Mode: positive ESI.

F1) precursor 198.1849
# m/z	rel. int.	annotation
55.0546	101	C4H7+
57.0701	120	C4H9+
69.0698	94	C5H9+
81.0699	84	C6H9+
83.0854	280	C6H11+
86.0601	71	C4H8NO+
91.0541	71	C7H7+
95.0856	96	C7H11+
97.0649	82	C6H9O+
97.1010	236	C7H13+
100.0757	142	C5H10NO+ (loss of C7H14)
107.0853	92	C8H11+ (loss of C4H13NO)
111.0802	78	C7H11O+ (loss of C5H13N)
114.0912	129	C6H12NO+ (loss of C6H12)
115.9642	100
121.1011	105	C9H13+ (loss of C3H11NO)
123.1164	83	C9H15+ (loss of C3H9NO)
125.0961	108	C8H13O+ (loss of C4H11N)
138.0662	107
163.1478	687	C12H19+ (loss of H2O + NH3)
181.1583	422	C12H21O+ (loss of NH3)
198.1852	1000	C12H24NO+ precursor
Result: The ion is C12H24NO+. Likely class: Fatty Acyls. Elutes at 12.5 min.

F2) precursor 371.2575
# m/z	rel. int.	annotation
89.0597	57
95.0854	69	C7H11+
125.0956	74	C8H13O+
145.1011	160	C11H13+
147.1172	66	C11H15+
159.1170	44	C12H15+
161.1322	103	C12H17+
197.1315	59	C15H17+
213.1647	49
219.1382	62	C14H19O2+
225.1645	47
237.1489	53	C14H21O3+
243.1376	148	C16H19O2+
245.1538	59	C16H21O2+
253.1608	52
255.1595	51
271.1686	79	C18H23O2+
307.2407	173	C23H31+ (loss of CH2O2 + H2O)
325.2519	324	C23H33O+ (loss of CH2O2)
335.2361	273	C24H31O+ (loss of 2 H2O)
353.2468	1000	C24H33O2+ (loss of H2O)
371.2592	752	C24H35O3+ precursor
Result: The ion is C24H35O3+. Likely class: Steroids and steroid derivatives. Elutes at 12.6 min.

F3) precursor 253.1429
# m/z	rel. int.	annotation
81.0703	25
97.0650	22
111.0803	33
137.0597	1000	C8H9O2+
189.1268	29
217.1215	73	C14H17O2+ (loss of 2 H2O)
235.1315	150	C14H19O3+ (loss of H2O)
235.1694	33
253.1396	143
Result: C14H21O4+; most likely C14H20O4 as [M+H]+. No structure assigned. Elutes at 12.6 min.
Candidates for C14H20O4 [M+H]+, with the chance of each: 7-(3-hydroxy-5-methoxyphenyl)heptanoic acid, COc1cc(O)cc(CCCCCCC(=O)O)c1 (8%) | COc1cc(CCCCCCC(=O)O)ccc1O (in silico) (3%) | not listed (89%)

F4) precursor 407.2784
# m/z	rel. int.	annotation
92.0819	103
145.1003	71	C11H13+
187.1472	73
197.1319	65	C15H17+
207.0513	72
213.1638	97	C16H21+
231.1732	70	C16H23O+
243.1382	115
245.1540	65	C16H21O2+
271.1689	74
283.2841	63
287.2004	69
307.2415	377	C23H31+
317.2251	124	C24H29+ (loss of H10O5)
325.2513	625	C23H33O+ (loss of CH6O4)
335.2360	312	C24H31O+ (loss of H8O4)
343.2627	441	C23H35O2+ (loss of CH2O2 + H2O)
353.2467	1000	C24H33O2+ (loss of 3 H2O)
371.1832	118
371.2578	566	C24H35O3+ (loss of 2 H2O)
389.1928	77
389.2681	417	C24H37O4+ (loss of H2O)
Result: [M+H]+ of C24H38O5. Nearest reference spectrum 3-alpha-7-beta-12-keto, C12C(O)CC3CC(O)CCC3(C)C1CC(=O)C1(C)C(C(C)CCC(=O)O)CCC21; the fit is partial, so an isomer is as likely. (Lipids and lipid-like molecules / Steroids and steroid derivatives). Elutes at 12.3 min.

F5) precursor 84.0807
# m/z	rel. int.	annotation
56.0498	1000	C3H6N+ (loss of C2H4)
57.0451	112
72.0278	253
78.8839	108
84.0808	953	C5H10N+ precursor
Result: C5H10N+; most likely C5H9N as [M+H]+. No structure assigned. Elutes at 12.7 min.
Candidates for C5H9N [M+H]+, with the chance of each: Pentanenitrile, CCCCC#N (34%) | 2-Methylbutyronitrile, CCC(C)C#N (7%) | 1-methyl-1-azaspiro[2.2]pentane, CN1CC12CC2 (4%) | not listed (55%)

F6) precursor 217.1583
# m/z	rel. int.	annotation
95.0853	61	C7H11+
105.0702	67	C8H9+
119.0851	398	C9H11+ (loss of C6H10O)
121.0643	103	C8H9O+ (loss of C7H12)
121.1009	83	C9H13+ (loss of C6H8O)
129.0695	88	C10H9+ (loss of C5H12O)
131.0853	122	C10H11+ (loss of C5H10O)
132.1399	56
143.0855	121	C11H11+ (loss of C4H10O)
145.1008	65	C11H13+ (loss of C4H8O)
146.8846	65
150.8725	58
157.1006	145	C12H13+ (loss of C3H8O)
171.1168	106	C13H15+ (loss of C2H6O)
199.1477	195	C15H19+ (loss of H2O)
217.1580	1000	C15H21O+ precursor
Result: The ion is C15H21O+. Elutes at 12.4 min.

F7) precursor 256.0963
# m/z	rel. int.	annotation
182.0963	333	C13H12N+ (loss of C2H2O3)
210.0910	294	C14H12NO+ (loss of CH2O2)
228.0780	27
228.1013	1000	C14H14NO2+ (loss of CO)
228.1248	27
256.0950	62	C15H14NO3+ precursor
Result: C15H14NO3+; most likely C15H13NO3 as [M+H]+. No structure assigned. Elutes at 12.1 min.
Candidates for C15H13NO3 [M+H]+, with the chance of each: O=Cc1ccc2n1C(Cc1ccccc1)C(=O)OC2 (31%) | not listed (69%)

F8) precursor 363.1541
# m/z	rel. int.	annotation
55.0546	66	C4H7+
83.0854	93	C6H11+
97.0654	87	C6H9O+
107.0855	67	C8H11+
126.0911	1000	C7H12NO+
136.0755	361	C8H10NO+
151.0570	93
154.0861	200	C8H12NO2+
162.0664	66
275.1365	200
289.1442	162
299.1393	455	C17H19N2O3+ (loss of CH2O2 + H2O)
303.1324	189	C16H19N2O4+ (loss of C2H4O2)
305.6897	71
308.7713	76
309.1878	67
317.1496	177	C17H21N2O4+ (loss of CH2O2)
327.1600	105
327.1961	256
327.2304	98
345.1419	401
345.2071	650
Result: The ion is C18H23N2O6+. Elutes at 12.9 min.

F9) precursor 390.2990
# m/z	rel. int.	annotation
109.1009	54	C8H13+
119.0854	52	C9H11+
125.0959	91	C8H13O+
145.1013	73	C11H13+
147.1168	92	C11H15+
149.1327	80	C11H17+
159.1170	53	C12H15+
163.1475	55	C12H19+
215.1792	96	C16H23+
227.1423	101
227.1797	54	C17H23+
245.1529	209	C16H21O2+
309.2572	759	C23H33+ (loss of CH7NO3)
319.2414	128	C24H31+ (loss of H9NO3)
326.2552	48
336.2405	55
337.2520	490	C24H33O+ (loss of 2 H2O + NH3)
354.2506	113
355.2620	1000	C24H35O2+ (loss of H2O + NH3)
372.1833	66
372.2922	326
390.3000	794	C24H40NO3+ precursor
Result: The ion is C24H40NO3+. Likely class: Steroids and steroid derivatives. Elutes at 12.3 min.

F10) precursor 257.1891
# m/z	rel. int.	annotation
81.0698	65	C6H9+
95.0853	19	C7H11+
97.0647	73	C6H9O+
105.0699	22	C8H9+
117.0696	27	C9H9+
131.0854	23	C10H11+
141.0699	30	C11H9+
143.0856	28	C11H11+
155.0854	21	C12H11+
157.1010	66	C12H13+
159.1168	224	C12H15+ (loss of C6H10O)
161.1320	72	C12H17+ (loss of C6H8O)
183.1168	41	C14H15+ (loss of C4H10O)
185.1324	62	C14H17+ (loss of C4H8O)
197.1323	102	C15H17+ (loss of C3H8O)
199.1478	142	C15H19+ (loss of C3H6O)
211.1479	19	C16H19+ (loss of C2H6O)
229.1334	22
229.1945	44	C17H25+ (loss of CO)
239.1788	401	C18H23+ (loss of H2O)
240.1952	19
257.1895	1000	C18H25O+ precursor
Result: The ion is C18H25O+. Elutes at 12.5 min.

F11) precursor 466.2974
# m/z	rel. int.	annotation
81.0697	44	C6H9+
95.0855	40	C7H11+
109.1012	34	C8H13+
121.1010	44	C9H13+
126.0218	450	C2H8NO3S+
135.1165	76	C10H15+
149.1321	72	C11H17+
163.1480	61	C12H19+
177.1270	60	C12H17O+
177.1637	37	C13H21+
208.0636	102	C7H14NO4S+
276.1255	41	C12H22NO4S+
290.2204	32
302.1416	54	C14H24NO4S+
304.1562	35
323.2727	247	C24H35+
330.1726	41	C16H28NO4S+
341.2831	336	C24H37O+
356.1884	40	C18H30NO4S+
370.2068	38
384.2201	34	C20H34NO4S+ (loss of C6H10)
466.2974	1000	C26H44NO4S+ precursor
Result: Neutral formula C26H45NO5S ([M+H-H2O]+); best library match Taurolithocholic acid, SMILES CC(CCC(=O)NCCS(=O)(=O)O)C1CCC2C3CCC4CC(O)CCC4(C)C3CCC12C. (Lipids and lipid-like molecules / Steroids and steroid derivatives). Elutes at 12.6 min.

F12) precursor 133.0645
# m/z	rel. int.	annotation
55.0543	17
79.0539	22	C6H7+ (loss of C3H2O)
88.0214	59
91.0540	97	C7H7+ (loss of C2H2O)
98.0068	23
98.0654	19
105.0696	478	C8H9+ (loss of CO)
109.9415	18
133.0647	1000	C9H9O+ precursor
Result: The ion is C9H9O+. Elutes at 12.3 min.

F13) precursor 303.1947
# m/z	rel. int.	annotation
81.0698	65
92.0786	57
95.0854	41	C7H11+
97.0647	31
117.0697	125
119.0858	29	C9H11+
131.0854	31	C10H11+
143.0853	57	C11H11+
147.1161	28
157.1012	31	C12H13+
159.1166	72	C12H15+
199.1478	265	C15H19+
227.1425	291
229.1583	38
239.1788	365	C18H23+ (loss of CH2O2 + H2O)
245.1527	122
257.1311	51
257.1894	1000	C18H25O+ (loss of CH2O2)
267.1742	48	C19H23O+ (loss of 2 H2O)
285.1202	29
285.1841	522	C19H25O2+ (loss of H2O)
303.1949	610	C19H27O3+ precursor
Result: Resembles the [M+H-H2O]+ spectrum of 9-hydroxy-7-(2-hydroxypropan-2-yl)-1,4a-dimethyl-2,3,4,9,10,10a-hexahydrophenanthrene-1-carboxylic acid (CC(C)(O)c1ccc2c(c1)C(O)CC1C(C)(C(=O)O)CCCC21C, m/z 315.1955); the precursor differs by -C. That gives C19H27O3+. The link is tentative. Elutes at 12.5 min.

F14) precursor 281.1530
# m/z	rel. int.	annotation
56.9584	32
107.0489	176	C7H7O+
107.0859	38
133.0647	1000	C9H9O+
147.0803	477	C10H11O+
149.0954	42	C10H13O+
161.0957	112	C11H13O+
173.0958	96	C12H13O+
187.1114	216	C13H15O+ (loss of C6H6O)
245.1528	48
263.1279	56
263.1622	50
Result: The ion is C19H21O2+. Elutes at 12.3 min.

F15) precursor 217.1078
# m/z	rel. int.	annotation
97.0279	18
109.0905	18
124.9854	22
124.9939	21
143.0853	23
157.1010	34
161.0965	23
171.1168	39
173.1319	26
174.1024	618	C10H12N3+ (loss of HNCO)
190.1066	19
200.0817	816	C11H10N3O+ (loss of NH3)
217.1068	1000	C11H13N4O+ precursor
Result: C11H13N4O+; most likely C11H12N4O as [M+H]+. No structure assigned. Elutes at 12.2 min.

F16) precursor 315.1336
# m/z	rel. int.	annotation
93.0697	310	C7H9+
95.0853	190	C7H11+
107.0491	156	C7H7O+
121.0649	151	C8H9O+
121.1009	151	C9H13+
149.0961	157	C10H13O+
175.1115	208	C12H15O+
203.1066	132	C13H15O2+
210.0904	127	C14H12NO+
212.2006	227
227.1176	817	C14H15N2O+ (loss of C3H4O3)
253.1331	219	C16H17N2O+ (loss of CH2O3)
255.1125	702	C15H15N2O2+ (loss of C2H4O2)
269.1279	876	C16H17N2O2+ (loss of CH2O2)
269.1876	258
270.1125	315	C16H16NO3+ (loss of CH3NO)
272.1154	253	C15H16N2O3+•
279.1738	153
287.1386	1000	C16H19N2O3+ (loss of CO)
297.1236	791	C17H17N2O3+ (loss of H2O)
297.1844	501
315.1332	334	C17H19N2O4+ precursor
Result: C17H19N2O4+; most likely C17H18N2O4 as [M+H]+. No structure assigned. Elutes at 12.8 min.
Candidates for C17H18N2O4 [M+H]+, with the chance of each: C=CC1=C(C)C(=O)NC1=Cc1[nH]c(C=O)c(CCC(=O)O)c1C (21%) | C=CC1=C(C)C(=Cc2[nH]c(C=O)c(CCC(=O)O)c2C)NC1=O (14%) | not listed (65%)

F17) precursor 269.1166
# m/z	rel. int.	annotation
107.0489	20
121.0646	63	C8H9O+
144.0444	13
163.0752	18
175.0751	619	C11H11O2+ (loss of C6H6O)
197.1142	29
223.1124	22
227.1059	35	C15H15O2+ (loss of C2H2O)
251.0796	21
251.1062	453	C17H15O2+ (loss of H2O)
269.1165	1000	C17H17O3+ precursor
Result: The ion is C17H17O3+. Elutes at 12.6 min.

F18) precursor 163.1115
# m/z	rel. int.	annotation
51.0324	13
59.9143	12
69.0333	28	C4H5O+ (loss of C7H10)
76.9578	15
79.0539	20	C6H7+ (loss of C5H8O)
81.0698	22	C6H9+ (loss of C5H6O)
93.0698	95	C7H9+ (loss of C4H6O)
105.0698	53	C8H9+ (loss of C3H6O)
107.0853	132	C8H11+ (loss of C3H4O)
116.9659	43
117.0698	19	C9H9+ (loss of C2H6O)
119.0853	39	C9H11+ (loss of C2H4O)
121.0648	35	C8H9O+ (loss of C3H6)
121.1009	64	C9H13+ (loss of C2H2O)
121.9576	38
131.0491	92
135.0441	18
135.0798	27	C9H11O+ (loss of C2H4)
135.1164	75	C10H15+ (loss of CO)
139.9822	129
145.1010	136	C11H13+ (loss of H2O)
163.1115	1000	C11H15O+ precursor
Result: The ion is C11H15O+. Elutes at 12.7 min.

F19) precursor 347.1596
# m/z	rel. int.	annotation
83.0855	44	C6H11+
126.0912	150	C7H12NO+
136.0753	31
148.0757	68	C9H10NO+
166.0863	126	C9H12NO2+
178.0867	22
194.0809	1000	C10H12NO3+
222.0760	40	C11H12NO4+
227.1254	27
231.1489	45	C14H19N2O+
245.1366	35
273.1604	62
291.1691	54	C16H23N2O3+ (loss of C2O2)
301.1525	67
319.1645	384	C17H23N2O4+ (loss of CO)
329.1479	46	C18H21N2O4+ (loss of H2O)
337.1749	41
347.1560	409	C18H23N2O5+ precursor
Result: Best ion formula, uncertain: C18H23N2O5+. Elutes at 12.8 min.

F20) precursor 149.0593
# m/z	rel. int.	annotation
65.0387	32
79.0541	161	C6H7+ (loss of C3H2O2)
81.0697	52
91.0543	27
93.0697	116	C7H9+ (loss of C2O2)
95.0492	30
103.0540	167	C8H7+ (loss of CH2O2)
105.0698	1000	C8H9+ (loss of CO2)
107.0493	32
107.0852	98
121.0283	125	C7H5O2+ (loss of C2H4)
121.0645	34
121.1012	52
125.9602	22
131.0490	292	C9H7O+ (loss of H2O)
131.0851	21
149.0595	410	C9H9O2+ precursor
Result: The ion is C9H9O2+. Elutes at 12.3 min.

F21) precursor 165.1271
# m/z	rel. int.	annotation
67.0543	38	C5H7+ (loss of C6H10O)
79.0541	44	C6H7+ (loss of C5H10O)
81.0697	160	C6H9+ (loss of C5H8O)
83.0488	30	C5H7O+ (loss of C6H10)
91.0540	88	C7H7+ (loss of C4H10O)
93.0699	102	C7H9+ (loss of C4H8O)
95.0491	33	C6H7O+ (loss of C5H10)
95.0854	76	C7H11+ (loss of C4H6O)
97.0646	46	C6H9O+ (loss of C5H8)
101.0249	93
105.0698	162	C8H9+ (loss of C3H8O)
107.0855	118	C8H11+ (loss of C3H6O)
109.0645	54	C7H9O+ (loss of C4H8)
109.1008	29	C8H13+ (loss of C3H4O)
119.0357	46
119.0854	154	C9H11+ (loss of C2H6O)
121.1010	259	C9H13+ (loss of C2H4O)
123.0804	45	C8H11O+ (loss of C3H6)
123.1165	58	C9H15+ (loss of C2H2O)
137.0955	35	C9H13O+ (loss of C2H4)
147.1165	568	C11H15+ (loss of H2O)
165.1271	1000	C11H17O+ precursor
Result: The ion is C11H17O+. Likely class: Organooxygen compounds. Elutes at 12.9 min.

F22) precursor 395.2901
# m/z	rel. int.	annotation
70.0651	730	C4H8N+
87.0916	595	C4H11N2+
88.0756	88	C4H10NO+
122.8419	33
123.1170	34
147.0795	44	C10H11O+
163.0750	32
173.1328	32
175.0742	29
223.0537	34
245.1903	94	C17H25O+
255.1740	47
273.1850	82
330.2417	315	C21H32NO2+ (loss of CH7NO2)
333.2401	46
342.2423	52	C22H32NO2+ (loss of 2 H2O + NH3)
359.2230	89
359.2680	672	C22H35N2O2+ (loss of 2 H2O)
360.2528	124	C22H34NO3+ (loss of H2O + NH3)
377.2331	57
377.2786	1000	C22H37N2O3+ (loss of H2O)
395.2877	461	C22H39N2O4+ precursor
Result: C22H39N2O4+; most likely C22H38N2O4 as [M+H]+. No structure assigned. Elutes at 12.9 min.

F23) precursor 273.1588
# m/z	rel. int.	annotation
108.0804	28	C7H10N+
131.0853	22	C10H11+
136.0753	64	C8H10NO+
138.0910	44	C8H12NO+
145.1009	23	C11H13+
148.0755	191	C9H10NO+
161.0959	21	C11H13O+
203.1172	22	C12H15N2O+ (loss of C4H6O)
213.1629	21
214.1227	16	C14H16NO+ (loss of C2H5NO)
228.1380	46	C15H18NO+ (loss of CH3NO)
231.1494	33	C14H19N2O+ (loss of C2H2O)
233.0551	12
237.1635	24
245.1653	66	C15H21N2O+ (loss of CO)
249.9170	13
255.1485	147	C16H19N2O+ (loss of H2O)
255.1743	37
255.2095	16
256.1326	54	C16H18NO2+ (loss of NH3)
258.1361	24	C15H18N2O2+•
273.1593	1000	C16H21N2O2+ precursor
Result: Precursor ion composition C16H21N2O2+; no structure assigned. Elutes at 12.5 min.

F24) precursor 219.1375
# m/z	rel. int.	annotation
105.0698	124	C8H9+
107.0855	97	C8H11+
131.0853	80	C10H11+ (loss of C4H8O2)
134.9117	54
135.0807	73	C9H11O+ (loss of C5H8O)
145.1013	394	C11H13+ (loss of C3H6O2)
149.0952	92	C10H13O+ (loss of C4H6O)
159.1162	95	C12H15+ (loss of C2H4O2)
161.1321	64	C12H17+ (loss of C2H2O2)
173.1322	316	C13H17+ (loss of CH2O2)
173.1646	61
183.1164	86	C14H15+ (loss of 2 H2O)
183.1805	59
191.1435	125	C13H19O+ (loss of CO)
201.1277	268	C14H17O+ (loss of H2O)
201.1624	88
219.1374	1000	C14H19O2+ precursor
Result: The ion is C14H19O2+. Elutes at 12.6 min.

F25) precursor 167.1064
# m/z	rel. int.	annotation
79.0539	21
84.9596	445
91.0537	24
93.0697	54	C7H9+ (loss of C3H6O2)
102.9703	101
107.0854	1000	C8H11+ (loss of C2H4O2)
120.9807	39
121.1009	209	C9H13+ (loss of CH2O2)
125.9857	21
143.9969	41
149.0228	21
149.0961	281	C10H13O+ (loss of H2O)
167.1060	208	C10H15O2+ precursor
Result: The ion is C10H15O2+. Elutes at 12.7 min.

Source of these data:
Organism: Homo sapiens
Preparation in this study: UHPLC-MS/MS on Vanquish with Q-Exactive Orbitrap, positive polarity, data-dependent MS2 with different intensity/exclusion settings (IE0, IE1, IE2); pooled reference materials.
Extract: lyophilized
Treatment: vegan diet
Method: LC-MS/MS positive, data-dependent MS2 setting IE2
Material: stool
Project: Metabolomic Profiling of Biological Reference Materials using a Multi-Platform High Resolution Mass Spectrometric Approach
